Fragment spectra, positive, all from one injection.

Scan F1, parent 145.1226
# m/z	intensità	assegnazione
57.071	53	C4H9+ (loss of C4H8O2)
71.050	50	C4H7O+ (loss of C4H10O)
81.071	92	C6H9+ (loss of C2H8O2)
85.029	52
85.066	51	C5H9O+ (loss of C3H8O)
89.061	55
99.081	100	C6H11O+ (loss of C2H6O)
109.065	61
127.076	81
127.112	50	C8H15O+ (loss of H2O)
What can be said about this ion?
Likely formula C8H16O2 ([M+H]+, ion C8H17O2+). Estimated probability 0.98. tR 630 s.
Ranked candidates for C8H16O2 [M+H]+: octanoate, CCCCCCCC(=O)O, p=10%; something else, p=90%

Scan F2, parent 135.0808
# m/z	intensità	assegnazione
59.050	13	C3H7O+ (loss of C6H4)
73.066	62
79.055	21	C6H7+ (loss of C3H4O)
89.060	12
93.071	12	C7H9+ (loss of C2H2O)
95.050	32	C6H7O+ (loss of C3H4)
105.045	10
107.050	100	C7H7O+ (loss of C2H4)
107.086	40	C8H11+ (loss of CO)
135.081	48	C9H11O+ precursor
Identity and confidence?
The ion is C9H11O+. Estimated probability 1.00. tR 629 s.

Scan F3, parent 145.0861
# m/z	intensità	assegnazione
71.050	51	C4H7O+ (loss of C3H6O2)
81.071	90	C6H9+ (loss of CH2O2 + H2O)
85.029	54	C4H5O2+ (loss of C3H8O)
85.066	57	C5H9O+ (loss of C2H4O2)
89.060	49	C4H9O2+ (loss of C3H4O)
99.081	100	C6H11O+ (loss of CH2O2)
109.065	56	C7H9O+ (loss of 2 H2O)
109.102	50
127.076	85	C7H11O2+ (loss of H2O)
127.112	60
Best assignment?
Likely formula C7H12O3 ([M+H]+, ion C7H13O3+). Estimated probability 0.98. tR 632 s.

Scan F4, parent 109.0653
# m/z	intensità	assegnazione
53.040	8	C4H5+ (loss of C3H4O)
67.055	76	C5H7+ (loss of C2H2O)
77.999	10
79.055	48	C6H7+ (loss of CH2O)
81.034	100	C5H5O+ (loss of C2H4)
81.071	92	C6H9+ (loss of CO)
86.007	9
87.005	44
88.005	13
109.065	87	C7H9O+ precursor
What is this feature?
The ion is C7H9O+. Estimated probability 1.00. tR 637 s.

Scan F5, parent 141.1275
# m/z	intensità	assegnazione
57.034	8	C3H5O+ (loss of C6H12)
67.055	23	C5H7+ (loss of C4H10O)
71.050	12	C4H7O+ (loss of C5H10)
81.071	37	C6H9+ (loss of C3H8O)
95.050	13
95.086	100	C7H11+ (loss of C2H6O)
97.065	11	C6H9O+ (loss of C3H8)
99.081	15	C6H11O+ (loss of C3H6)
123.081	22
123.117	15	C9H15+ (loss of H2O)
Identity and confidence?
Likely formula C9H16O ([M+H]+, ion C9H17O+). Estimated probability 0.97. tR 631 s.

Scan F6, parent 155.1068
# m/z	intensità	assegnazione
67.055	34	C5H7+ (loss of C4H8O2)
81.071	33	C6H9+ (loss of C3H6O2)
93.071	13	C7H9+ (loss of C2H6O2)
95.050	12	C6H7O+ (loss of C3H8O)
95.086	100	C7H11+ (loss of C2H4O2)
97.065	57	C6H9O+ (loss of C3H6O)
109.065	18	C7H9O+ (loss of C2H6O)
109.102	69	C8H13+ (loss of CH2O2)
137.096	24	C9H13O+ (loss of H2O)
155.107	16	C9H15O2+ precursor
Best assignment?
The ion is C9H15O2+. Estimated probability 1.00. tR 632 s.

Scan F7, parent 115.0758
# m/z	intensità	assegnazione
55.055	13	C4H7+ (loss of C2H4O2)
57.034	6	C3H5O+ (loss of C3H6O)
59.050	8	C3H7O+ (loss of C3H4O)
69.071	100	C5H9+ (loss of CH2O2)
73.066	14	C4H9O+ (loss of C2H2O)
79.055	3
97.065	34	C6H9O+ (loss of H2O)
115.076	20	C6H11O2+ precursor
Annotation?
The ion is C6H11O2+. Class: Lactones. Estimated probability 1.00. tR 631 s.

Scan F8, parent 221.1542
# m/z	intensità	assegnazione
57.071	73	C4H9+
109.102	50	C8H13+
111.081	78	C7H11O+
121.065	36	C8H9O+
137.097	85	C9H13O+ (loss of C5H8O)
153.091	40	C9H13O2+ (loss of C5H8)
161.097	55	C11H13O+ (loss of C3H8O)
165.091	62	C10H13O2+ (loss of C4H8)
175.149	53	C13H19+ (loss of CH2O2)
193.159	100	C13H21O+ (loss of CO)
Best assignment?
The ion is C14H21O2+. Estimated probability 1.00. tR 630 s.

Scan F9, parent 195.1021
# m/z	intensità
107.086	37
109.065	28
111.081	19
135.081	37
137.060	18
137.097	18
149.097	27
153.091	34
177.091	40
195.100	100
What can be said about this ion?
No annotation. tR 628 s.

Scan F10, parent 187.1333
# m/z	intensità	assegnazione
81.071	23	C6H9+
95.086	11	C7H11+ (loss of C3H8O3)
109.065	100	C7H9O+ (loss of C3H10O2)
109.102	21	C8H13+ (loss of C2H6O3)
111.045	13
123.081	32
127.076	14	C7H11O2+ (loss of C3H8O)
141.091	28	C8H13O2+ (loss of C2H6O)
151.112	12	C10H15O+ (loss of 2 H2O)
169.086	25
What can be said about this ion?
The ion is C10H19O3+. Estimated probability 1.00. tR 633 s.

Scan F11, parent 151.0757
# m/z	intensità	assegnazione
81.071	27	C6H9+ (loss of C3H2O2)
89.060	34
93.071	26	C7H9+ (loss of C2H2O2)
95.086	25	C7H11+ (loss of C2O2)
105.070	39	C8H9+ (loss of CH2O2)
107.086	100	C8H11+ (loss of CO2)
109.065	78	C7H9O+ (loss of C2H2O)
109.102	43
123.081	41
151.076	55	C9H11O2+ precursor
What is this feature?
The ion is C9H11O2+. Estimated probability 1.00. tR 638 s.

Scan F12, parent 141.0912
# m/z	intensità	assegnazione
67.055	21	C5H7+ (loss of C3H6O2)
71.050	9	C4H7O+ (loss of C4H6O)
81.071	32	C6H9+ (loss of C2H4O2)
95.050	11	C6H7O+ (loss of C2H6O)
95.086	100	C7H11+ (loss of CH2O2)
97.065	9	C6H9O+ (loss of C2H4O)
99.081	15	C6H11O+ (loss of C2H2O)
123.081	20
123.117	14
141.092	17	C8H13O2+ precursor
Annotation?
The ion is C8H13O2+. Estimated probability 1.00. tR 632 s.

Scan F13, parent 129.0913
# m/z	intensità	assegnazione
55.055	55	C4H7+ (loss of C3H6O2)
59.050	9	C3H7O+ (loss of C4H6O)
69.071	81	C5H9+ (loss of C2H4O2)
71.050	19	C4H7O+ (loss of C3H6O)
83.050	14	C5H7O+ (loss of C2H6O)
83.086	100	C6H11+ (loss of CH2O2)
87.081	10	C5H11O+ (loss of C2H2O)
111.045	17
111.081	28	C7H11O+ (loss of H2O)
129.091	16	C7H13O2+ precursor
Which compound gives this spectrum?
Likely formula C7H12O2 ([M+H]+, ion C7H13O2+). Estimated probability 0.90. tR 637 s.

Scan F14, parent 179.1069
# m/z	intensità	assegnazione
57.071	16	C4H9+
59.050	29	C3H7O+
95.086	15	C7H11+ (loss of C4H4O2)
119.086	43	C9H11+ (loss of C2H4O2)
121.065	20	C8H9O+ (loss of C3H6O)
133.102	15	C10H13+ (loss of CH2O2)
137.060	17	C8H9O2+ (loss of C3H6)
137.097	55	C9H13O+ (loss of C2H2O)
161.096	46	C11H13O+ (loss of H2O)
179.107	100	C11H15O2+ precursor
Annotation?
The ion is C11H15O2+. Estimated probability 1.00. tR 635 s.

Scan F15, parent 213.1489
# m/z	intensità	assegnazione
93.071	23	C7H9+
107.086	70	C8H11+
109.065	100	C7H9O+
111.081	18	C7H11O+
135.081	24	C9H11O+ (loss of C3H10O2)
149.096	25	C10H13O+ (loss of C2H8O2)
153.091	51	C9H13O2+ (loss of C3H8O)
167.107	15	C10H15O2+ (loss of C2H6O)
177.091	37
195.102	23
What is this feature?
Likely formula C12H20O3 ([M+H]+, ion C12H21O3+). Estimated probability 0.87. tR 639 s.

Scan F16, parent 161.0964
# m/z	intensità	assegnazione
55.055	14	C4H7+
84.960	17
87.045	12
97.066	34	C6H9O+ (loss of C5H4)
101.060	18
105.071	12	C8H9+ (loss of C3H4O)
115.076	25
125.060	14
133.065	45	C9H9O+ (loss of C2H4)
161.097	100	C11H13O+ precursor
Identity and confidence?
The ion is C11H13O+. Estimated probability 0.97. tR 633 s.

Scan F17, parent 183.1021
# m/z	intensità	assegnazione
95.086	42	C7H11+ (loss of C3H4O3)
105.034	30	C7H5O+ (loss of C3H10O2)
109.065	21	C7H9O+ (loss of C3H6O2)
109.102	25	C8H13+ (loss of C2H2O3)
113.964	29
123.081	100
137.060	20	C8H9O2+ (loss of C2H6O)
137.096	36	C9H13O+ (loss of CH2O2)
165.091	32	C10H13O2+ (loss of H2O)
183.102	32	C10H15O3+ precursor
Identity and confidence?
Likely formula C10H14O3 ([M+H]+, ion C10H15O3+). Estimated probability 0.78. tR 635 s.

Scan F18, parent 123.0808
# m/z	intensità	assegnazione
67.055	11	C5H7+ (loss of C3H4O)
79.019	5	C5H3O+ (loss of C3H8)
79.055	24	C6H7+ (loss of C2H4O)
81.071	20	C6H9+ (loss of C2H2O)
88.024	2
93.070	2	C7H9+ (loss of CH2O)
95.050	13	C6H7O+ (loss of C2H4)
95.086	14	C7H11+ (loss of CO)
105.034	4
123.081	100
Best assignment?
The ion is C8H11O+. Estimated probability 1.00. tR 628 s.

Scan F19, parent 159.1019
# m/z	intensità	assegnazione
55.935	9
95.050	10	C6H7O+ (loss of C2H8O2)
95.086	100	C7H11+ (loss of CH2O2 + H2O)
99.081	13	C6H11O+ (loss of C2H4O2)
113.060	22	C6H9O2+ (loss of C2H6O)
113.097	10	C7H13O+ (loss of CH2O2)
113.964	24
123.081	13
128.951	16
141.091	12	C8H13O2+ (loss of H2O)
Which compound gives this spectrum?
The ion is C8H15O3+. Estimated probability 0.98. tR 630 s.

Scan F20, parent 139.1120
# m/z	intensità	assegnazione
83.050	42	C5H7O+ (loss of C4H8)
84.960	40
93.071	100	C7H9+ (loss of C2H6O)
95.050	80	C6H7O+ (loss of C3H8)
97.065	68	C6H9O+ (loss of C3H6)
111.081	39	C7H11O+ (loss of C2H4)
121.029	39
121.065	52
121.102	50	C9H13+ (loss of H2O)
139.112	78	C9H15O+ precursor
Best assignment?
The ion is C9H15O+. Estimated probability 1.00. tR 633 s.

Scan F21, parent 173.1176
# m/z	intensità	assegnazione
67.055	32	C5H7+
85.065	25	C5H9O+ (loss of C4H8O2)
95.086	57	C7H11+ (loss of C2H6O3)
97.066	28	C6H9O+ (loss of C3H8O2)
109.065	22	C7H9O+ (loss of C2H8O2)
109.102	100	C8H13+ (loss of CH2O2 + H2O)
113.060	32	C6H9O2+ (loss of C3H8O)
127.076	37	C7H11O2+ (loss of C2H6O)
155.071	25
155.107	21	C9H15O2+ (loss of H2O)
What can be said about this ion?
The ion is C9H17O3+. Estimated probability 1.00. tR 640 s.

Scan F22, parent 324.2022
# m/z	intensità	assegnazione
59.050	20	C3H7O+
69.071	17	C5H9+
95.086	81	C7H11+
97.065	100	C6H9O+
99.045	31	C5H7O2+
101.060	41	C5H9O2+
111.081	17	C7H11O+
113.060	34	C6H9O2+
123.081	39
131.071	74	C6H11O3+
What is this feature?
Likely formula C14H26O7 ([M+NH4]+, ion C14H30NO7+). Estimated probability 0.92. tR 637 s.

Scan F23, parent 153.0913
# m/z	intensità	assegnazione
93.071	100	C7H9+ (loss of C2H4O2)
95.050	75	C6H7O+ (loss of C3H6O)
107.086	70	C8H11+ (loss of CH2O2)
109.102	32	C8H13+ (loss of CO2)
111.045	34	C6H7O2+ (loss of C3H6)
111.081	84	C7H11O+ (loss of C2H2O)
125.060	35	C7H9O2+ (loss of C2H4)
135.081	53	C9H11O+ (loss of H2O)
135.117	32
153.091	85	C9H13O2+ precursor
Best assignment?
The ion is C9H13O2+. Estimated probability 1.00. tR 632 s.

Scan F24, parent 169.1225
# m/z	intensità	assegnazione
81.071	29	C6H9+ (loss of C4H8O2)
95.086	6	C7H11+ (loss of C3H6O2)
107.086	11	C8H11+ (loss of C2H6O2)
109.065	100	C7H9O+ (loss of C3H8O)
109.102	7	C8H13+ (loss of C2H4O2)
111.045	25	C6H7O2+ (loss of C4H10)
123.081	39
123.117	6	C9H15+ (loss of CH2O2)
127.076	7	C7H11O2+ (loss of C3H6)
151.076	7
Identity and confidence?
The ion is C10H17O2+. Estimated probability 1.00. tR 636 s.

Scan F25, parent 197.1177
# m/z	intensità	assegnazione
95.086	19	C7H11+
97.065	12	C6H9O+
109.065	8	C7H9O+ (loss of C4H8O2)
109.102	24	C8H13+ (loss of C3H4O3)
119.086	7	C9H11+ (loss of C2H6O3)
123.081	100
137.060	7	C8H9O2+ (loss of C3H8O)
137.097	30	C9H13O+ (loss of C2H4O2)
139.076	56	C8H11O2+ (loss of C3H6O)
179.107	18	C11H15O2+ (loss of H2O)
What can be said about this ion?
The ion is C11H17O3+. Estimated probability 0.99. tR 627 s.

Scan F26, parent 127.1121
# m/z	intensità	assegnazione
57.034	16	C3H5O+ (loss of C5H10)
67.055	29	C5H7+ (loss of C3H8O)
69.071	16	C5H9+ (loss of C3H6O)
71.050	24	C4H7O+ (loss of C4H8)
79.055	22	C6H7+ (loss of C2H8O)
81.071	100	C6H9+ (loss of C2H6O)
83.050	16	C5H7O+ (loss of C3H8)
85.066	36	C5H9O+ (loss of C3H6)
109.065	55
109.102	59	C8H13+ (loss of H2O)
Annotation?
Likely formula C8H14O ([M+H]+, ion C8H15O+). Estimated probability 0.95. tR 632 s.

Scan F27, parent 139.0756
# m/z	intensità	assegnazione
69.071	9	C5H9+ (loss of C3H2O2)
83.050	11	C5H7O+ (loss of C3H4O)
84.960	9
93.071	23	C7H9+ (loss of CH2O2)
95.050	19	C6H7O+ (loss of C2H4O)
97.065	17	C6H9O+ (loss of C2H2O)
121.029	10
121.065	12	C8H9O+ (loss of H2O)
121.102	13
139.076	100	C8H11O2+ precursor
Annotation?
The ion is C8H11O2+. Estimated probability 1.00. tR 633 s.

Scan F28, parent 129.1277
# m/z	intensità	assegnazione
55.019	6
55.055	57	C4H7+ (loss of C4H10O)
59.050	9	C3H7O+ (loss of C5H10)
69.071	82	C5H9+ (loss of C3H8O)
71.050	19	C4H7O+ (loss of C4H10)
83.050	12
83.086	100	C6H11+ (loss of C2H6O)
87.081	10	C5H11O+ (loss of C3H6)
111.045	15
111.081	28
Which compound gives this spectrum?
Likely formula C8H16O ([M+H]+, ion C8H17O+). Estimated probability 0.96. tR 636 s.
Ranked candidates for C8H16O [M+H]+: 1-Octen-3-ol, C=CC(O)CCCCC, p=11%; 3,4-dimethylhexanal, CCC(C)C(C)CC=O, p=3%; something else, p=86%

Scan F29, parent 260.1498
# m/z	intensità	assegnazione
97.066	21	C6H9O+
123.081	19
137.097	23	C9H13O+
161.097	20	C11H13O+ (loss of CH9NO4)
165.092	24	C10H13O2+ (loss of C2H9NO3)
167.071	29	C9H11O3+ (loss of C3H11NO2)
179.107	100	C11H15O2+ (loss of CH7NO3)
185.081	34	C9H13O4+ (loss of C3H9NO)
207.102	79	C12H15O3+ (loss of 2 H2O + NH3)
225.113	48	C12H17O4+ (loss of H2O + NH3)
Which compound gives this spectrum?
The ion is C12H22NO5+. Estimated probability 1.00. tR 638 s.

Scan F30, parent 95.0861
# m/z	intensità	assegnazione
53.040	3	C4H5+ (loss of C3H6)
55.055	15	C4H7+ (loss of C3H4)
62.991	7
65.040	6	C5H5+ (loss of C2H6)
67.055	71	C5H7+ (loss of C2H4)
68.050	4
72.029	6
91.055	3
93.071	11
95.086	100	C7H11+ precursor
What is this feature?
The ion is C7H11+. Estimated probability 1.00. tR 631 s.

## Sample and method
Source given for the study: C57BL/6
Mass spectrometer: Q-Exactive
Preparation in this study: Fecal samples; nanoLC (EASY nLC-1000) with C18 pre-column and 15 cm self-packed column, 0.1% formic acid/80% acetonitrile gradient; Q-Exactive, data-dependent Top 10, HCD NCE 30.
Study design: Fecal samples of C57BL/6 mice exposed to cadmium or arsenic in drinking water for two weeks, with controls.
Method: nanoLC Q-Exactive positive DDA
Data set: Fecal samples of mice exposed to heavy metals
